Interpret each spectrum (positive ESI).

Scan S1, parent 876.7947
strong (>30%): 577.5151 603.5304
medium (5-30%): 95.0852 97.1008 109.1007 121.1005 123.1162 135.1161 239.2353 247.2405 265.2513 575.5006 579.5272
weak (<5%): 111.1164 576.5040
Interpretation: Level 3: TG 52:2 | C55H102O6 | [M+NH4]+. tR 4492 s.
Fragment ions: 95.0852 C7H11+; 97.1008 C7H13+; 109.1007 C8H13+; 111.1164 C8H15+; 121.1005 C9H13+; 123.1162 C9H15+; 135.1161 C10H15+; 239.2353 C16H31O+; 247.2405 C18H31+; 265.2513 C18H33O+; 575.5006 C37H67O4+; 577.5151 C37H69O4+; 603.5304 C39H71O4+

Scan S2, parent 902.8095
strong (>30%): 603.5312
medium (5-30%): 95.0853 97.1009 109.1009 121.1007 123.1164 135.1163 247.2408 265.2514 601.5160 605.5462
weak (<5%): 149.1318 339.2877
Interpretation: Lipid: TG 54:3 (C57H104O6, [M+NH4]+). tR 4494 s.
Fragment ions: 95.0853 C7H11+; 97.1009 C7H13+; 109.1009 C8H13+; 121.1007 C9H13+; 123.1164 C9H15+; 135.1163 C10H15+; 149.1318 C11H17+; 247.2408 C18H31+; 265.2514 C18H33O+; 339.2877 C21H39O3+; 601.5160 C39H69O4+; 603.5312 C39H71O4+; 605.5462 C39H73O4+

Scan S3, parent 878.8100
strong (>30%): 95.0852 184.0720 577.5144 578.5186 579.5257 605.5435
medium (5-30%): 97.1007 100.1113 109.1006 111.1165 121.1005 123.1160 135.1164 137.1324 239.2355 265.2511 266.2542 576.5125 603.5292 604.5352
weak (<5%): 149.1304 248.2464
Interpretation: The ion is best explained as C55H108NO6+. tR 4496 s.
Fragment ions: 95.0852 C7H11+; 97.1007 C7H13+; 100.1113 C6H14N+; 109.1006 C8H13+; 111.1165 C8H15+; 121.1005 C9H13+; 123.1160 C9H15+; 135.1164 C10H15+; 137.1324 C10H17+; 184.0720 C9H12O4+•; 239.2355 C16H31O+; 265.2511 C18H33O+; 577.5144 C37H69O4+

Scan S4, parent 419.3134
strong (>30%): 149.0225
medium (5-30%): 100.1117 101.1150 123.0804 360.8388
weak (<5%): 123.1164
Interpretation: Likely formula C26H42O4 ([M+H]+, ion C26H43O4+). Likely class: Benzene and substituted derivatives. (p = 0.95). tR 4546 s.
Fragment ions: 123.0804 C8H11O+; 123.1164 C9H15+; 149.0225 C8H5O3+
Structure candidates for C26H42O4 [M+H]+, most likely first: 0.30 Diisononyl phthalate, CC(C)CCCCCCOC(=O)c1ccccc1C(=O)OCCCCCCC(C)C; 0.04 Octyl decyl phthalate, CCCCCCCCCCOC(=O)c1ccccc1C(=O)OCCCCCCCC; 0.03 Dinonyl phthalate, CCCCCCCCCOC(=O)c1ccccc1C(=O)OCCCCCCCCC; 0.63 not listed

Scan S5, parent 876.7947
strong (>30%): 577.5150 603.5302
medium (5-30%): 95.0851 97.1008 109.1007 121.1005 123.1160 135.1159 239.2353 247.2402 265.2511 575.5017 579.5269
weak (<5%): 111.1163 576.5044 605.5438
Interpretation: Level 3: TG 52:2 | C55H102O6 | [M+NH4]+. tR 4561 s.
Fragment ions: 95.0851 C7H11+; 97.1008 C7H13+; 109.1007 C8H13+; 111.1163 C8H15+; 121.1005 C9H13+; 123.1160 C9H15+; 135.1159 C10H15+; 239.2353 C16H31O+; 247.2402 C18H31+; 265.2511 C18H33O+; 575.5017 C37H67O4+; 577.5150 C37H69O4+; 603.5302 C39H71O4+

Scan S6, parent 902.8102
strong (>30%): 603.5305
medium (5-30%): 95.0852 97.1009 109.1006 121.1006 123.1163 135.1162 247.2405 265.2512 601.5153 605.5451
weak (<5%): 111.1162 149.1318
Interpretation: Level 3: TG 54:3 | C57H104O6 | [M+NH4]+. tR 4562 s.
Fragment ions: 95.0852 C7H11+; 97.1009 C7H13+; 109.1006 C8H13+; 111.1162 C8H15+; 121.1006 C9H13+; 123.1163 C9H15+; 135.1162 C10H15+; 149.1318 C11H17+; 247.2405 C18H31+; 265.2512 C18H33O+; 601.5153 C39H69O4+; 603.5305 C39H71O4+; 605.5451 C39H73O4+

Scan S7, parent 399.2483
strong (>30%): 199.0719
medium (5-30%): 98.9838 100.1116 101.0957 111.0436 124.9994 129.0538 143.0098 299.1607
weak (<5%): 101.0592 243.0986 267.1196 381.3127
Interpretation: Level 3: C18H39O7P | [M+H]+ | Tri(butoxyethyl)phosphate or isomer | CCCCOCCOP(=O)(OCCOCCCC)OCCOCCCC. Class: Organic phosphoric acids and derivatives. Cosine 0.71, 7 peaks. tR 4597 s.
Fragment ions: 98.9838 H4O4P+; 101.0957 C6H13O+; 124.9994 C2H6O4P+; 143.0098 C2H8O5P+; 199.0719 C6H16O5P+; 243.0986 C8H20O6P+; 299.1607 C12H28O6P+

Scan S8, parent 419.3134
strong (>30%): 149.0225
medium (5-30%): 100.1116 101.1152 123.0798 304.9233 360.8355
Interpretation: Likely formula C26H42O4 ([M+H]+, ion C26H43O4+). Likely class: Benzene and substituted derivatives. (p = 0.95). tR 4607 s.
Fragment ions: 123.0798 C8H11O+; 149.0225 C8H5O3+
Structure candidates for C26H42O4 [M+H]+, most likely first: 0.30 Diisononyl phthalate, CC(C)CCCCCCOC(=O)c1ccccc1C(=O)OCCCCCCC(C)C; 0.04 Octyl decyl phthalate, CCCCCCCCCCOC(=O)c1ccccc1C(=O)OCCCCCCCC; 0.03 Dinonyl phthalate, CCCCCCCCCOC(=O)c1ccccc1C(=O)OCCCCCCCCC; 0.63 not listed

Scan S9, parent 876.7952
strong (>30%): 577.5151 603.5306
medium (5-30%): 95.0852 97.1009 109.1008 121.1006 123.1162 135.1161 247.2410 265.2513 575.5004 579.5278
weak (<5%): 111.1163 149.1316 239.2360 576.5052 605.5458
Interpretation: Lipid: TG 52:2 (C55H102O6, [M+NH4]+). tR 4623 s.
Fragment ions: 95.0852 C7H11+; 97.1009 C7H13+; 109.1008 C8H13+; 111.1163 C8H15+; 121.1006 C9H13+; 123.1162 C9H15+; 135.1161 C10H15+; 149.1316 C11H17+; 239.2360 C16H31O+; 247.2410 C18H31+; 265.2513 C18H33O+; 575.5004 C37H67O4+; 577.5151 C37H69O4+; 603.5306 C39H71O4+; 605.5458 C39H73O4+

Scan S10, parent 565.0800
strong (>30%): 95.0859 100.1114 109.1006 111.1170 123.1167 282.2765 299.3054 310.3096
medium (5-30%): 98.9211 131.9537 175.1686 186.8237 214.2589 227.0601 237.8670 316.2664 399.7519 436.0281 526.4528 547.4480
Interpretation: Ion formula probably C16H27N2O16P2+. (p = 0.90). tR 4628 s.
Fragment ions: 95.0859 C7H11+; 100.1114 C6H14N+; 109.1006 C8H13+; 111.1170 C8H15+; 123.1167 C9H15+; 175.1686 C10H23O2+; 436.0281 C14H15NO13P+
Structure candidates for C16H26N2O16P2 [M+H]+, most likely first: 0.23 dTDP-D-glucose, Cc1cn(C2CC(O)C(COP(=O)(O)OP(=O)(O)OC3OC(CO)C(O)C(O)C3O)O2)c(=O)[nH]c1=O; 0.77 not listed

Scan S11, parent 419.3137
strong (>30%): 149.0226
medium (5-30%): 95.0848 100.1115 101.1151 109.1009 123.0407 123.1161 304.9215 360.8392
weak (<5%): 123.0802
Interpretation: Likely formula C26H42O4 ([M+H]+, ion C26H43O4+). Likely class: Benzene and substituted derivatives. (p = 0.95). tR 4667 s.
Fragment ions: 95.0848 C7H11+; 109.1009 C8H13+; 123.0802 C8H11O+; 123.1161 C9H15+; 149.0226 C8H5O3+
Structure candidates for C26H42O4 [M+H]+, most likely first: 0.30 Diisononyl phthalate, CC(C)CCCCCCOC(=O)c1ccccc1C(=O)OCCCCCCC(C)C; 0.04 Octyl decyl phthalate, CCCCCCCCCCOC(=O)c1ccccc1C(=O)OCCCCCCCC; 0.03 Dinonyl phthalate, CCCCCCCCCOC(=O)c1ccccc1C(=O)OCCCCCCCCC; 0.63 not listed

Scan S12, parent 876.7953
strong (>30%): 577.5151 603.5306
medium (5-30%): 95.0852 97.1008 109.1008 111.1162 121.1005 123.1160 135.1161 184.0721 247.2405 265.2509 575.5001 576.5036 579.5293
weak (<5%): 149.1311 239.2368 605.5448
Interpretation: triacylglycerol; TG 52:2; C55H102O6; [M+NH4]+. tR 4686 s.
Fragment ions: 95.0852 C7H11+; 97.1008 C7H13+; 109.1008 C8H13+; 111.1162 C8H15+; 121.1005 C9H13+; 123.1160 C9H15+; 135.1161 C10H15+; 149.1311 C11H17+; 239.2368 C16H31O+; 247.2405 C18H31+; 265.2509 C18H33O+; 575.5001 C37H67O4+; 577.5151 C37H69O4+; 603.5306 C39H71O4+

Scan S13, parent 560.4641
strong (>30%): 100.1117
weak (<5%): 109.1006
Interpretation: The ion is C35H62NO4+. (p = 0.92). tR 4756 s.
Fragment ions: 100.1117 C6H14N+; 109.1006 C8H13+

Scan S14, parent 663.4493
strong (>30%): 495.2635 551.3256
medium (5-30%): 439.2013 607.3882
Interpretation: [M+H]+ of Tris(2,4-di-tert-butylphenyl)phosphate (C42H63O4P); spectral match. CC(C)(C)c1ccc(OP(=O)(Oc2ccc(C(C)(C)C)cc2C(C)(C)C)Oc2ccc(C(C)(C)C)cc2C(C)(C)C)c(C(C)(C)C)c1. Belongs to Organic acids and derivatives > Organic phosphoric acids and derivatives. tR 4845 s.
Fragment ions: 439.2013 C26H32O4P+; 495.2635 C30H40O4P+; 551.3256 C34H48O4P+; 607.3882 C38H56O4P+ (C4H8 lost)

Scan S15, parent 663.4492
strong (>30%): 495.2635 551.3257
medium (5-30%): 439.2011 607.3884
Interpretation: Level 2: Tris(2,4-di-tert-butylphenyl)phosphate | C42H63O4P | [M+H]+ | CC(C)(C)c1ccc(OP(=O)(Oc2ccc(C(C)(C)C)cc2C(C)(C)C)Oc2ccc(C(C)(C)C)cc2C(C)(C)C)c(C(C)(C)C)c1. Class: Organic phosphoric acids and derivatives. tR 4907 s.
Fragment ions: 439.2011 C26H32O4P+; 495.2635 C30H40O4P+; 551.3257 C34H48O4P+; 607.3884 C38H56O4P+ (C4H8 lost)

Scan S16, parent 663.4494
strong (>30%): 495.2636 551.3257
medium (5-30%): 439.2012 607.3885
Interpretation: [M+H]+, C42H63O4P, c1(OP(=O)(Oc2ccc(C(C)(C)C)cc2C(C)(C)C)Oc2ccc(C(C)(C)C)cc2C(C)(C)C)ccc(C(C)(C)C)cc1C(C)(C)C, Tris(2,4-di-tert-butylphenyl)phosphate [level 2]. Class: Organic acids and derivatives / Organic phosphoric acids and derivatives. tR 4969 s.
Fragment ions: 439.2012 C26H32O4P+; 495.2636 C30H40O4P+; 551.3257 C34H48O4P+; 607.3885 C38H56O4P+ (C4H8 lost)

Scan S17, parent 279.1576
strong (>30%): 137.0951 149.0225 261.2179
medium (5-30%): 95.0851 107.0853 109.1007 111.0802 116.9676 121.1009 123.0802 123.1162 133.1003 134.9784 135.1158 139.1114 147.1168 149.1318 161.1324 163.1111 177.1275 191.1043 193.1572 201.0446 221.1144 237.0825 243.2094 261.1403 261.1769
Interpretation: The ion is C16H23O4+. Likely class: Benzene and substituted derivatives. (p = 1.00). tR 4996 s.
Fragment ions: 95.0851 C7H11+; 107.0853 C8H11+; 109.1007 C8H13+; 111.0802 C7H11O+; 121.1009 C9H13+; 123.0802 C8H11O+; 123.1162 C9H15+; 133.1003 C10H13+; 135.1158 C10H15+; 137.0951 C9H13O+; 139.1114 C9H15O+; 147.1168 C11H15+; 149.0225 C8H5O3+; 149.1318 C11H17+; 161.1324 C12H17+; 163.1111 C11H15O+; 177.1275 C12H17O+; 193.1572 C13H21O+ (C3H2O3 lost)

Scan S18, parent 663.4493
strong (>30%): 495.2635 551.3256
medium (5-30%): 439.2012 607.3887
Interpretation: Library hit: Tris(2,4-di-tert-butylphenyl)phosphate; C42H63O4P; [M+H]+; CC(C)(C)c1ccc(OP(=O)(Oc2ccc(C(C)(C)C)cc2C(C)(C)C)Oc2ccc(C(C)(C)C)cc2C(C)(C)C)c(C(C)(C)C)c1. Class: Organic phosphoric acids and derivatives. tR 5031 s.
Fragment ions: 439.2012 C26H32O4P+; 495.2635 C30H40O4P+; 551.3256 C34H48O4P+; 607.3887 C38H56O4P+ (C4H8 lost)

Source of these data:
Source: Mus musculus
Acquired on: LTQ Orbitrap Velos
Study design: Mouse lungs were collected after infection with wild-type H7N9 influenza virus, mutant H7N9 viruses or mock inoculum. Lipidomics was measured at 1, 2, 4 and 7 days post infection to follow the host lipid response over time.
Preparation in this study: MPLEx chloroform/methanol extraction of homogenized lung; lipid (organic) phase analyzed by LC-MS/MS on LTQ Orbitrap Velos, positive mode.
Treatment: mock infection (PBS)
Time: 1 days
Method: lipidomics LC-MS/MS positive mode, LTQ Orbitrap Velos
Material: lung
Project: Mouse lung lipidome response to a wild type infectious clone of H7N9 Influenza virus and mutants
Keywords: omics, lipidomics, H7N9
